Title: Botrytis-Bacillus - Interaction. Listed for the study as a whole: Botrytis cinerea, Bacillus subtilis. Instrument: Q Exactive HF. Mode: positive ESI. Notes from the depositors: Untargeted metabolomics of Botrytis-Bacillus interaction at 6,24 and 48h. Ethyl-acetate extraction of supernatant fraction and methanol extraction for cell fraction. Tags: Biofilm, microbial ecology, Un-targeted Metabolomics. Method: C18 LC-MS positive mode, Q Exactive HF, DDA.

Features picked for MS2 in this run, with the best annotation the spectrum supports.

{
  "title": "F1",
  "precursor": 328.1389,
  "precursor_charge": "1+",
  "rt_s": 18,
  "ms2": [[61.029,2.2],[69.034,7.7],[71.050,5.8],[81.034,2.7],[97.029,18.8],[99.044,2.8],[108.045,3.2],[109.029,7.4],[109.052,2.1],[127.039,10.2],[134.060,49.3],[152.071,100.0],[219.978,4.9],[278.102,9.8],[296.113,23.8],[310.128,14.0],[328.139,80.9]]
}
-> The ion is C15H22NO7+.
Peak formulas, by exact mass: m/z 69.034 C4H5O+ | m/z 71.050 C4H7O+ | m/z 97.029 C5H5O2+ | m/z 109.029 C6H5O2+ | m/z 127.039 C6H7O3+ | m/z 134.060 C8H8NO+ (loss of C7H14O6) | m/z 152.071 C8H10NO2+ (loss of C7H12O5) | m/z 278.102 C14H16NO5+ (loss of CH6O2) | m/z 296.113 C14H18NO6+ (loss of CH4O) | m/z 310.128 C15H20NO6+ (loss of H2O) | m/z 328.139 C15H22NO7+ (precursor)

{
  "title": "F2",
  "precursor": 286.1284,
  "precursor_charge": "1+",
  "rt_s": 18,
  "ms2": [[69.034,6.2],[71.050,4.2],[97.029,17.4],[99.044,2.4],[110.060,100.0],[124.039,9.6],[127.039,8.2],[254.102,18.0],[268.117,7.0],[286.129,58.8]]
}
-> Likely formula C13H19NO6 ([M+H]+, ion C13H20NO6+).
Peak formulas, by exact mass: m/z 69.034 C4H5O+ | m/z 71.050 C4H7O+ | m/z 97.029 C5H5O2+ (loss of C8H15NO4) | m/z 110.060 C6H8NO+ (loss of C7H12O5) | m/z 124.039 C6H6NO2+ (loss of C7H14O4) | m/z 127.039 C6H7O3+ (loss of C7H13NO3) | m/z 254.102 C12H16NO5+ (loss of CH4O) | m/z 286.129 C13H20NO6+ (precursor)
Possible structures for C13H19NO6 [M+H]+ (probability): 5% COC1C(CO)OC(Oc2ccc(N)cc2)C(O)C1O | 4% 2-(4-aminophenoxy)-6-(methoxymethyl)oxane-3,4,5-triol, COCC1OC(Oc2ccc(N)cc2)C(O)C(O)C1O | 4% COC1C(O)C(CO)OC(Oc2ccc(N)cc2)C1O | 87% something else

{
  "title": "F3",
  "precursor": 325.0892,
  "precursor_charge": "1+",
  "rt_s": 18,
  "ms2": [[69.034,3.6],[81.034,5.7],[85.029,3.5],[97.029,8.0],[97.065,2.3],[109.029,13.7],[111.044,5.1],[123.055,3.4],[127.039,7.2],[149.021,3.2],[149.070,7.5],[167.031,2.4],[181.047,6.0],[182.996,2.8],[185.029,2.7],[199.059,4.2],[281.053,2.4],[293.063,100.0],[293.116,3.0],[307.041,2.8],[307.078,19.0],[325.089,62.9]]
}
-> Likely formula C13H18O8 ([M+Na]+, ion C13H18NaO8+).
Peak formulas, by exact mass: m/z 81.034 C5H5O+ | m/z 97.029 C5H5O2+ | m/z 109.029 C6H5O2+ | m/z 111.044 C6H7O2+ | m/z 127.039 C6H7O3+ (loss of C7H11NaO5) | m/z 181.047 C7H10NaO4+ (loss of C6H8O4) | m/z 293.063 C12H14NaO7+ (loss of CH4O) | m/z 325.089 C13H18NaO8+ (precursor)

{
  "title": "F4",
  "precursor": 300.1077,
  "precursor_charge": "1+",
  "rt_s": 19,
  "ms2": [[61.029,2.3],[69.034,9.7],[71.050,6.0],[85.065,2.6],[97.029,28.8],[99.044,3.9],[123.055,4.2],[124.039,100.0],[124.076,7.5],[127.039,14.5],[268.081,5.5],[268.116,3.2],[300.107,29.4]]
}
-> The ion is C13H18NO7+.
Peak formulas, by exact mass: m/z 69.034 C4H5O+ | m/z 71.050 C4H7O+ | m/z 97.029 C5H5O2+ | m/z 124.039 C6H6NO2+ (loss of C7H12O5) | m/z 124.076 C7H10NO+ (loss of C6H8O6) | m/z 127.039 C6H7O3+ (loss of C7H11NO4) | m/z 300.107 C13H18NO7+ (precursor)
Possible structures for C13H17NO7 [M+H]+ (probability): 7% COC1OC(COC(=O)c2ccccn2)C(O)C(O)C1O | 4% COC1OC(COC(=O)c2cccnc2)C(O)C(O)C1O (in silico) | 89% something else

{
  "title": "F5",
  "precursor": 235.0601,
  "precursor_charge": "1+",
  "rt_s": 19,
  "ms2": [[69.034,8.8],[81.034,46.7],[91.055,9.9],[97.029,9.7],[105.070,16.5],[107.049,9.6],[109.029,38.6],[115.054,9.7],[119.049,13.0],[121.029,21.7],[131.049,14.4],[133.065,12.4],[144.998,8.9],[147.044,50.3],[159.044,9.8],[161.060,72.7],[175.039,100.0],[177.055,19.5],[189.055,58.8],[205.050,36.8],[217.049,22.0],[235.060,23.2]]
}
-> The ion is C12H11O5+.
Peak formulas, by exact mass: m/z 69.034 C4H5O+ (loss of C8H6O4) | m/z 81.034 C5H5O+ (loss of C7H6O4) | m/z 91.055 C7H7+ (loss of C5H4O5) | m/z 97.029 C5H5O2+ (loss of C7H6O3) | m/z 105.070 C8H9+ (loss of C4H2O5) | m/z 107.049 C7H7O+ (loss of C5H4O4) | m/z 109.029 C6H5O2+ (loss of C6H6O3) | m/z 115.054 C9H7+ (loss of C3H4O5) | m/z 119.049 C8H7O+ (loss of C4H4O4) | m/z 121.029 C7H5O2+ (loss of C5H6O3) | m/z 131.049 C9H7O+ (loss of C3H4O4) | m/z 133.065 C9H9O+ (loss of C3H2O4) | m/z 147.044 C9H7O2+ (loss of C3H4O3) | m/z 159.044 C10H7O2+ (loss of C2H4O3) | m/z 161.060 C10H9O2+ (loss of C2H2O3) | m/z 175.039 C10H7O3+ (loss of C2H4O2) | m/z 177.055 C10H9O3+ (loss of C2H2O2) | m/z 189.055 C11H9O3+ (loss of CH2O2) | m/z 205.050 C11H9O4+ (loss of CH2O) | m/z 217.049 C12H9O4+ (loss of H2O) | m/z 235.060 C12H11O5+ (precursor)

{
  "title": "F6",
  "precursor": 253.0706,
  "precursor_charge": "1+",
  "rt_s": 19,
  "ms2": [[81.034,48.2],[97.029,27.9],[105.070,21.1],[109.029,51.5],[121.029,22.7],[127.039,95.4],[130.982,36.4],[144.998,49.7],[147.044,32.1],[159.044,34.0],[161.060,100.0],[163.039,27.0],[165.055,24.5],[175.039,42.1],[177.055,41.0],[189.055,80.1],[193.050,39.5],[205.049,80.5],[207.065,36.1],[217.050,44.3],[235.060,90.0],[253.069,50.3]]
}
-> Unknown.

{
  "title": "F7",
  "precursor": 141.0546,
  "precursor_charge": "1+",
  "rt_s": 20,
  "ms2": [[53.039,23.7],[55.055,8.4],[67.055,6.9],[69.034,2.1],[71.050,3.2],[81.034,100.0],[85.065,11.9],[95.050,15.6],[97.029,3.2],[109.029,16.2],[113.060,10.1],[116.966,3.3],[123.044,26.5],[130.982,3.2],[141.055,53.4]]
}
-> Likely formula C7H8O3 ([M+H]+, ion C7H9O3+).
Peak formulas, by exact mass: m/z 53.039 C4H5+ (loss of C3H4O3) | m/z 55.055 C4H7+ (loss of C3H2O3) | m/z 67.055 C5H7+ (loss of C2H2O3) | m/z 81.034 C5H5O+ (loss of C2H4O2) | m/z 85.065 C5H9O+ (loss of C2O2) | m/z 95.050 C6H7O+ (loss of CH2O2) | m/z 109.029 C6H5O2+ (loss of CH4O) | m/z 113.060 C6H9O2+ (loss of CO) | m/z 123.044 C7H7O2+ (loss of H2O) | m/z 141.055 C7H9O3+ (precursor)
Possible structures for C7H8O3 [M+H]+ (probability): 10% COCc1ccc(C=O)o1 | 4% 4-methoxycyclohex-4-ene-1,2-dione, COC1=CCC(=O)C(=O)C1 | 3% 4-methoxycyclohex-4-ene-1,3-dione, COC1=CCC(=O)CC1=O | 83% something else

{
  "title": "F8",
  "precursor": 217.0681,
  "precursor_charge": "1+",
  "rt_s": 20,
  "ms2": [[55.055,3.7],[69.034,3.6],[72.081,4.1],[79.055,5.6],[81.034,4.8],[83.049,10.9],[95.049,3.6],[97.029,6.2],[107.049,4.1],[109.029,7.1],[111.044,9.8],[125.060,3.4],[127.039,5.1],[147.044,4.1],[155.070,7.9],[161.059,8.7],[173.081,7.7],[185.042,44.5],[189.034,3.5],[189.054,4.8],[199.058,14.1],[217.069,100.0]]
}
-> Likely formula C7H14O6 ([M+Na]+, ion C7H14NaO6+).
Peak formulas, by exact mass: m/z 55.055 C4H7+ (loss of C3H7NaO6) | m/z 69.034 C4H5O+ (loss of C3H9NaO5) | m/z 79.055 C6H7+ (loss of CH7NaO6) | m/z 81.034 C5H5O+ (loss of C2H9NaO5) | m/z 83.049 C5H7O+ (loss of C2H7NaO5) | m/z 95.049 C6H7O+ (loss of CH7NaO5) | m/z 97.029 C5H5O2+ (loss of C2H9NaO4) | m/z 107.049 C7H7O+ (loss of H7NaO5) | m/z 109.029 C6H5O2+ (loss of CH9NaO4) | m/z 111.044 C6H7O2+ (loss of CH7NaO4) | m/z 125.060 C7H9O2+ (loss of H5NaO4) | m/z 127.039 C6H7O3+ (loss of CH7NaO3) | m/z 185.042 C6H10NaO5+ (loss of CH4O) | m/z 199.058 C7H12NaO5+ (loss of H2O) | m/z 217.069 C7H14NaO6+ (precursor)

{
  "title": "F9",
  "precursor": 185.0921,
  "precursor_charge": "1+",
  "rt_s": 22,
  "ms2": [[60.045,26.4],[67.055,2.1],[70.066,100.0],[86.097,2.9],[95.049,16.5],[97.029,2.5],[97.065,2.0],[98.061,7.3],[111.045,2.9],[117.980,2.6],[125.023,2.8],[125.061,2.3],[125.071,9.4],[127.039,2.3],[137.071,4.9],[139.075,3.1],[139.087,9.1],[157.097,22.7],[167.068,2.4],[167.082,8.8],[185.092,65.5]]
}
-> The ion is C8H13N2O3+.
Peak formulas, by exact mass: m/z 60.045 C2H6NO+ (loss of C6H7NO2) | m/z 70.066 C4H8N+ (loss of C4H5NO3) | m/z 95.049 C6H7O+ (loss of C2H6N2O2) | m/z 98.061 C5H8NO+ (loss of C3H5NO2) | m/z 125.071 C6H9N2O+ (loss of C2H4O2) | m/z 137.071 C7H9N2O+ (loss of CH4O2) | m/z 139.087 C7H11N2O+ (loss of CH2O2) | m/z 157.097 C7H13N2O2+ (loss of CO) | m/z 167.082 C8H11N2O2+ (loss of H2O) | m/z 185.092 C8H13N2O3+ (precursor)
Possible structures for C8H12N2O3 [M+H]+ (probability): 47% O=C1NC(CO)C(=O)N2CCCC12 | 53% something else

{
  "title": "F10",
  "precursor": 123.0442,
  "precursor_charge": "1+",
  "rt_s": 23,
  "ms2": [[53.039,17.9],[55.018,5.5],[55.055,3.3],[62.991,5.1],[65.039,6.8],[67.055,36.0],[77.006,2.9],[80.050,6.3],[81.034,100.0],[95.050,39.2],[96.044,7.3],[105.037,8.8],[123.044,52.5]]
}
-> The ion is C7H7O2+.
Peak formulas, by exact mass: m/z 53.039 C4H5+ (loss of C3H2O2) | m/z 55.018 C3H3O+ (loss of C4H4O) | m/z 65.039 C5H5+ (loss of C2H2O2) | m/z 67.055 C5H7+ (loss of C2O2) | m/z 81.034 C5H5O+ (loss of C2H2O) | m/z 95.050 C6H7O+ (loss of CO) | m/z 123.044 C7H7O2+ (precursor)

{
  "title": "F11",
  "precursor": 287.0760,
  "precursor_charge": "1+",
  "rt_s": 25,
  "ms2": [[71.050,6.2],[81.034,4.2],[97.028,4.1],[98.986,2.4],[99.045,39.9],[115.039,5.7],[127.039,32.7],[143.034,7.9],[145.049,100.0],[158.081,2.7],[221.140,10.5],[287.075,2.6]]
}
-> Tentative composition C12H15O8+.
Peak formulas, by exact mass: m/z 71.050 C4H7O+ | m/z 81.034 C5H5O+ | m/z 97.028 C5H5O2+ (loss of C7H10O6) | m/z 99.045 C5H7O2+ (loss of C7H8O6) | m/z 115.039 C5H7O3+ (loss of C7H8O5) | m/z 127.039 C6H7O3+ (loss of C6H8O5) | m/z 143.034 C6H7O4+ (loss of C6H8O4) | m/z 145.049 C6H9O4+ (loss of C6H6O4) | m/z 287.075 C12H15O8+ (precursor)

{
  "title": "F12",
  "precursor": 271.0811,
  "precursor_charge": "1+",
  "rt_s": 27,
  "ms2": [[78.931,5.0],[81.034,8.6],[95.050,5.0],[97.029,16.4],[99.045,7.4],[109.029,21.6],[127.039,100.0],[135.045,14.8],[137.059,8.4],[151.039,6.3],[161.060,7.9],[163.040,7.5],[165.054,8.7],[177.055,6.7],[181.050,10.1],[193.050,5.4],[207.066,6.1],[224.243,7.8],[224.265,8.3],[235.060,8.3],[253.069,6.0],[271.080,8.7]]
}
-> The ion is C12H15O7+.
Peak formulas, by exact mass: m/z 81.034 C5H5O+ (loss of C7H10O6) | m/z 95.050 C6H7O+ (loss of C6H8O6) | m/z 97.029 C5H5O2+ (loss of C7H10O5) | m/z 99.045 C5H7O2+ (loss of C7H8O5) | m/z 109.029 C6H5O2+ (loss of C6H10O5) | m/z 127.039 C6H7O3+ (loss of C6H8O4) | m/z 135.045 C8H7O2+ (loss of C4H8O5) | m/z 137.059 C8H9O2+ (loss of C4H6O5) | m/z 151.039 C8H7O3+ (loss of C4H8O4) | m/z 161.060 C10H9O2+ (loss of C2H6O5) | m/z 163.040 C9H7O3+ (loss of C3H8O4) | m/z 165.054 C9H9O3+ (loss of C3H6O4) | m/z 177.055 C10H9O3+ (loss of C2H6O4) | m/z 181.050 C9H9O4+ (loss of C3H6O3) | m/z 193.050 C10H9O4+ (loss of C2H6O3) | m/z 207.066 C11H11O4+ (loss of CH2O2 + H2O) | m/z 235.060 C12H11O5+ (loss of 2 H2O) | m/z 271.080 C12H15O7+ (precursor)

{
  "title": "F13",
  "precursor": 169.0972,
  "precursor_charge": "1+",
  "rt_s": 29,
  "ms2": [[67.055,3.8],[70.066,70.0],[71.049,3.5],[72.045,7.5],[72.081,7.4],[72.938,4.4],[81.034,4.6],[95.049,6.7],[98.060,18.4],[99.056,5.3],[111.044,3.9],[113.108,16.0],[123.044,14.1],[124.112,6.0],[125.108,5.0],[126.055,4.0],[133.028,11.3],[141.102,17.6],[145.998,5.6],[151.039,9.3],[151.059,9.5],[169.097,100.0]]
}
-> The ion is C8H13N2O2+.
Peak formulas, by exact mass: m/z 67.055 C5H7+ (loss of C3H6N2O2) | m/z 70.066 C4H8N+ (loss of C4H5NO2) | m/z 71.049 C4H7O+ (loss of C4H6N2O) | m/z 72.045 C3H6NO+ (loss of C5H7NO) | m/z 72.081 C4H10N+ (loss of C4H3NO2) | m/z 81.034 C5H5O+ (loss of C3H8N2O) | m/z 95.049 C6H7O+ (loss of C2H6N2O) | m/z 98.060 C5H8NO+ (loss of C3H5NO) | m/z 99.056 C4H7N2O+ (loss of C4H6O) | m/z 111.044 C6H7O2+ (loss of C2H6N2) | m/z 113.108 C6H13N2+ (loss of C2O2) | m/z 123.044 C7H7O2+ (loss of CH6N2) | m/z 125.108 C7H13N2+ (loss of CO2) | m/z 126.055 C6H8NO2+ (loss of C2H5N) | m/z 141.102 C7H13N2O+ (loss of CO) | m/z 169.097 C8H13N2O2+ (precursor)

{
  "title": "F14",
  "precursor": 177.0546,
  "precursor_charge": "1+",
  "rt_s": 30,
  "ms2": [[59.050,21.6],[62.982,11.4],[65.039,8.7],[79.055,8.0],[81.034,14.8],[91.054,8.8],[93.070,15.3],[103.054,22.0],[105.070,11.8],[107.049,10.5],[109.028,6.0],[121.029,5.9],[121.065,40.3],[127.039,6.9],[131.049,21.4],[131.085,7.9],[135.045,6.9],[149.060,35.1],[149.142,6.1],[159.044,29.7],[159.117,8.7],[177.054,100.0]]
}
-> The ion is C10H9O3+.
Peak formulas, by exact mass: m/z 65.039 C5H5+ (loss of C5H4O3) | m/z 79.055 C6H7+ (loss of C4H2O3) | m/z 81.034 C5H5O+ (loss of C5H4O2) | m/z 91.054 C7H7+ (loss of C3H2O3) | m/z 93.070 C7H9+ (loss of C3O3) | m/z 103.054 C8H7+ (loss of C2H2O3) | m/z 105.070 C8H9+ (loss of C2O3) | m/z 107.049 C7H7O+ (loss of C3H2O2) | m/z 109.028 C6H5O2+ (loss of C4H4O) | m/z 121.029 C7H5O2+ (loss of C3H4O) | m/z 121.065 C8H9O+ (loss of C2O2) | m/z 127.039 C6H7O3+ (loss of C4H2) | m/z 131.049 C9H7O+ (loss of CH2O2) | m/z 135.045 C8H7O2+ (loss of C2H2O) | m/z 149.060 C9H9O2+ (loss of CO) | m/z 159.044 C10H7O2+ (loss of H2O) | m/z 177.054 C10H9O3+ (precursor)

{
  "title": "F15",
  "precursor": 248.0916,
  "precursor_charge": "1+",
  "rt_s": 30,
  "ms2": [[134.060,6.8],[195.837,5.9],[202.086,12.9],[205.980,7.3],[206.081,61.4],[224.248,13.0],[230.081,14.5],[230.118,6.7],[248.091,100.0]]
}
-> Likely formula C13H13NO4 ([M+H]+, ion C13H14NO4+).
Peak formulas, by exact mass: m/z 134.060 C8H8NO+ (loss of C5H6O3) | m/z 202.086 C12H12NO2+ (loss of CH2O2) | m/z 206.081 C11H12NO3+ (loss of C2H2O) | m/z 230.081 C13H12NO3+ (loss of H2O) | m/z 248.091 C13H14NO4+ (precursor)

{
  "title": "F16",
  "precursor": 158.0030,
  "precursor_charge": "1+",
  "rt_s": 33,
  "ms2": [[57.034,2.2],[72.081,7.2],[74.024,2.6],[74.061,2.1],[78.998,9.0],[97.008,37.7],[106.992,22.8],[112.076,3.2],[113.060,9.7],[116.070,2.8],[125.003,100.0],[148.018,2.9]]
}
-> Unassigned.

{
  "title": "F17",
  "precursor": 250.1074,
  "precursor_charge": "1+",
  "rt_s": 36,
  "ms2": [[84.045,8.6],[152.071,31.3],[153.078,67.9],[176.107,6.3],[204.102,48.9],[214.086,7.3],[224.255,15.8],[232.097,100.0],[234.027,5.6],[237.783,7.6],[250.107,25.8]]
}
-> Likely formula C13H15NO4 ([M+H]+, ion C13H16NO4+).
Peak formulas, by exact mass: m/z 84.045 C4H6NO+ (loss of C9H10O3) | m/z 152.071 C8H10NO2+ (loss of C5H6O2) | m/z 153.078 C8H11NO2+• | m/z 176.107 C11H14NO+ (loss of C2H2O3) | m/z 204.102 C12H14NO2+ (loss of CH2O2) | m/z 214.086 C13H12NO2+ (loss of 2 H2O) | m/z 232.097 C13H14NO3+ (loss of H2O) | m/z 250.107 C13H16NO4+ (precursor)

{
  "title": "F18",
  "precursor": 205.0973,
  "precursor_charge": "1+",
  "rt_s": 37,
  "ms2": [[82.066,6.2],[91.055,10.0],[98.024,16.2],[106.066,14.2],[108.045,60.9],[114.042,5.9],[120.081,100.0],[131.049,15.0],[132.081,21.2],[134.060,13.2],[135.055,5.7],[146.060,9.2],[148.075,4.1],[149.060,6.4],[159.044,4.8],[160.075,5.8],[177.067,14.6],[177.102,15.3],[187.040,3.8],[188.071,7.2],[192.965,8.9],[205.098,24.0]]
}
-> Likely formula C11H12N2O2 ([M+H]+, ion C11H13N2O2+).
Peak formulas, by exact mass: m/z 82.066 C5H8N+ (loss of C6H5NO2) | m/z 91.055 C7H7+ (loss of C4H6N2O2) | m/z 98.024 C4H4NO2+ (loss of C7H9N) | m/z 106.066 C7H8N+ (loss of C4H5NO2) | m/z 108.045 C6H6NO+ (loss of C5H7NO) | m/z 120.081 C8H10N+ (loss of C3H3NO2) | m/z 131.049 C9H7O+ (loss of C2H6N2O) | m/z 132.081 C9H10N+ (loss of C2H3NO2) | m/z 134.060 C8H8NO+ (loss of C3H5NO) | m/z 135.055 C7H7N2O+ (loss of C4H6O) | m/z 146.060 C9H8NO+ (loss of C2H5NO) | m/z 148.075 C9H10NO+ (loss of C2H3NO) | m/z 149.060 C9H9O2+ (loss of C2H4N2) | m/z 159.044 C10H7O2+ (loss of CH6N2) | m/z 160.075 C10H10NO+ (loss of CH3NO) | m/z 177.067 C9H9N2O2+ (loss of C2H4) | m/z 177.102 C10H13N2O+ (loss of CO) | m/z 188.071 C11H10NO2+ (loss of NH3) | m/z 205.098 C11H13N2O2+ (precursor)
Possible structures for C11H12N2O2 [M+H]+ (probability): 42% O=C1CNC(=O)C(Cc2ccccc2)N1 | 58% something else

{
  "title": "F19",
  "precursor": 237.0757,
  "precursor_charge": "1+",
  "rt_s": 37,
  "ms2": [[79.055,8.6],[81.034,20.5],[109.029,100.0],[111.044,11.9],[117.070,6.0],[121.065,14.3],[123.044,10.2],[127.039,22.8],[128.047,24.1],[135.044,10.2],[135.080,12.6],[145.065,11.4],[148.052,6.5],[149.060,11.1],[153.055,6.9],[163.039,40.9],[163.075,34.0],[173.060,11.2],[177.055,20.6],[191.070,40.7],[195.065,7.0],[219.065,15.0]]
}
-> Likely formula C12H12O5 ([M+H]+, ion C12H13O5+).
Peak formulas, by exact mass: m/z 79.055 C6H7+ (loss of C6H6O5) | m/z 81.034 C5H5O+ (loss of C7H8O4) | m/z 109.029 C6H5O2+ (loss of C6H8O3) | m/z 111.044 C6H7O2+ (loss of C6H6O3) | m/z 117.070 C9H9+ (loss of C3H4O5) | m/z 121.065 C8H9O+ (loss of C4H4O4) | m/z 123.044 C7H7O2+ (loss of C5H6O3) | m/z 127.039 C6H7O3+ (loss of C6H6O2) | m/z 135.044 C8H7O2+ (loss of C4H6O3) | m/z 135.080 C9H11O+ (loss of C3H2O4) | m/z 145.065 C10H9O+ (loss of C2H4O4) | m/z 149.060 C9H9O2+ (loss of C3H4O3) | m/z 153.055 C8H9O3+ (loss of C4H4O2) | m/z 163.039 C9H7O3+ (loss of C3H6O2) | m/z 163.075 C10H11O2+ (loss of C2H2O3) | m/z 173.060 C11H9O2+ (loss of CH2O2 + H2O) | m/z 177.055 C10H9O3+ (loss of C2H4O2) | m/z 191.070 C11H11O3+ (loss of CH2O2) | m/z 195.065 C10H11O4+ (loss of C2H2O) | m/z 219.065 C12H11O4+ (loss of H2O)

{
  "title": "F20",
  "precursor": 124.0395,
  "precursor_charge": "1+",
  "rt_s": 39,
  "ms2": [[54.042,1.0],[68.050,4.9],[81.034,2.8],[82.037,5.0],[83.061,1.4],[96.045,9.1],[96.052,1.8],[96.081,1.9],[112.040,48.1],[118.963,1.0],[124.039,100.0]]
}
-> The ion is C6H6NO2+.
Peak formulas, by exact mass: m/z 68.050 C4H6N+ (loss of C2O2) | m/z 81.034 C5H5O+ (loss of HNCO) | m/z 96.045 C5H6NO+ (loss of CO) | m/z 124.039 C6H6NO2+ (precursor)
Possible structures for C6H5NO2 [M+H]+ (probability): 10% 5-hydroxypyridine-2-carbaldehyde, O=Cc1ccc(O)cn1 | 4% 3-hydroxypyridine-2-carbaldehyde, O=Cc1ncccc1O | 4% 4-oxo-1H-pyridine-2-carbaldehyde, O=Cc1cc(=O)cc[nH]1 | 4% [1,3]dioxolo[4,5-b]pyridine, c1cnc2c(c1)OCO2 | 78% something else

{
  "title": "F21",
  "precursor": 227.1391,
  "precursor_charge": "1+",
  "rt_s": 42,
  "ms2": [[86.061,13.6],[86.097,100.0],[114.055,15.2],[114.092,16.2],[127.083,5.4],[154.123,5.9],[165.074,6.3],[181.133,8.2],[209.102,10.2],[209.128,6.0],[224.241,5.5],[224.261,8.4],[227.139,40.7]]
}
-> Likely formula C11H18N2O3 ([M+H]+, ion C11H19N2O3+).
Peak formulas, by exact mass: m/z 86.061 C4H8NO+ (loss of C7H11NO2) | m/z 86.097 C5H12N+ (loss of C6H7NO3) | m/z 114.055 C5H8NO2+ (loss of C6H11NO) | m/z 114.092 C6H12NO+ (loss of C5H7NO2) | m/z 154.123 C9H16NO+ (loss of C2H3NO2) | m/z 209.128 C11H17N2O2+ (loss of H2O) | m/z 227.139 C11H19N2O3+ (precursor)
Possible structures for C11H18N2O3 [M+H]+ (probability): 7% CC(C)CC1NC(=O)C2C(O)CCN2C1=O | 6% cyclo(L-Leu-L-4-Hyp), CC(C)CC1NC(=O)C2CC(O)CN2C1=O | 4% CC(C)CC1N=C(O)C2CCC(O)N2C1=O | 83% something else

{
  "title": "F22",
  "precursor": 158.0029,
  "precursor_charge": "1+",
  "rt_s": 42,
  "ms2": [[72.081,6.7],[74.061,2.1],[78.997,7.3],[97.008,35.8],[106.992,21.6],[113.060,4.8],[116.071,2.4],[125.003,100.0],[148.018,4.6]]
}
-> Not annotated.

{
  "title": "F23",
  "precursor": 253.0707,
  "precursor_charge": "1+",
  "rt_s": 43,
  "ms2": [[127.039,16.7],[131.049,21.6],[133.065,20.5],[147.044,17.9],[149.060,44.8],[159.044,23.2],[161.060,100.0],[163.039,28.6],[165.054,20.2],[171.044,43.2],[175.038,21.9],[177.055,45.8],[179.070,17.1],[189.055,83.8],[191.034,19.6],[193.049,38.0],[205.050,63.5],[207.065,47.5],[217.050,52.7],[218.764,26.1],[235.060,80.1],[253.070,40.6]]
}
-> Likely formula C12H12O6 ([M+H]+, ion C12H13O6+).
Peak formulas, by exact mass: m/z 127.039 C6H7O3+ (loss of C6H6O3) | m/z 131.049 C9H7O+ (loss of C3H6O5) | m/z 133.065 C9H9O+ (loss of C3H4O5) | m/z 147.044 C9H7O2+ (loss of C3H6O4) | m/z 149.060 C9H9O2+ (loss of C3H4O4) | m/z 159.044 C10H7O2+ (loss of C2H6O4) | m/z 161.060 C10H9O2+ (loss of C2H4O4) | m/z 163.039 C9H7O3+ (loss of C3H6O3) | m/z 165.054 C9H9O3+ (loss of C3H4O3) | m/z 171.044 C11H7O2+ (loss of CH6O4) | m/z 175.038 C10H7O3+ (loss of C2H6O3) | m/z 177.055 C10H9O3+ (loss of C2H4O3) | m/z 179.070 C10H11O3+ (loss of C2H2O3) | m/z 189.055 C11H9O3+ (loss of CH2O2 + H2O) | m/z 191.034 C10H7O4+ (loss of C2H6O2) | m/z 193.049 C10H9O4+ (loss of C2H4O2) | m/z 205.050 C11H9O4+ (loss of CH4O2) | m/z 207.065 C11H11O4+ (loss of CH2O2) | m/z 217.050 C12H9O4+ (loss of 2 H2O) | m/z 235.060 C12H11O5+ (loss of H2O) | m/z 253.070 C12H13O6+ (precursor)

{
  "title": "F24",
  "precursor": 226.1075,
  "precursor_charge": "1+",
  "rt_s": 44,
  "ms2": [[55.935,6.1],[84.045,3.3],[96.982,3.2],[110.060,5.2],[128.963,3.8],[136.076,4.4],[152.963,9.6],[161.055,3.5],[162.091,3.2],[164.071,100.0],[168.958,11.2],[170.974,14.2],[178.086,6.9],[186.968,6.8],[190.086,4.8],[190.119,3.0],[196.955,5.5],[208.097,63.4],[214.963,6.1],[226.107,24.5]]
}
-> Likely formula C11H15NO4 ([M+H]+, ion C11H16NO4+).
Peak formulas, by exact mass: m/z 110.060 C6H8NO+ (loss of C5H8O3) | m/z 136.076 C8H10NO+ (loss of C3H6O3) | m/z 164.071 C9H10NO2+ (loss of C2H6O2) | m/z 178.086 C10H12NO2+ (loss of CH4O2) | m/z 190.086 C11H12NO2+ (loss of 2 H2O) | m/z 208.097 C11H14NO3+ (loss of H2O) | m/z 226.107 C11H16NO4+ (precursor)

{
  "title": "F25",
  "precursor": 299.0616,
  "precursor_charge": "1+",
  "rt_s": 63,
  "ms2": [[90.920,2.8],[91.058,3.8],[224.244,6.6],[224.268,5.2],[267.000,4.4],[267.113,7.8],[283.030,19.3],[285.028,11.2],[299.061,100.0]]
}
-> No annotation.
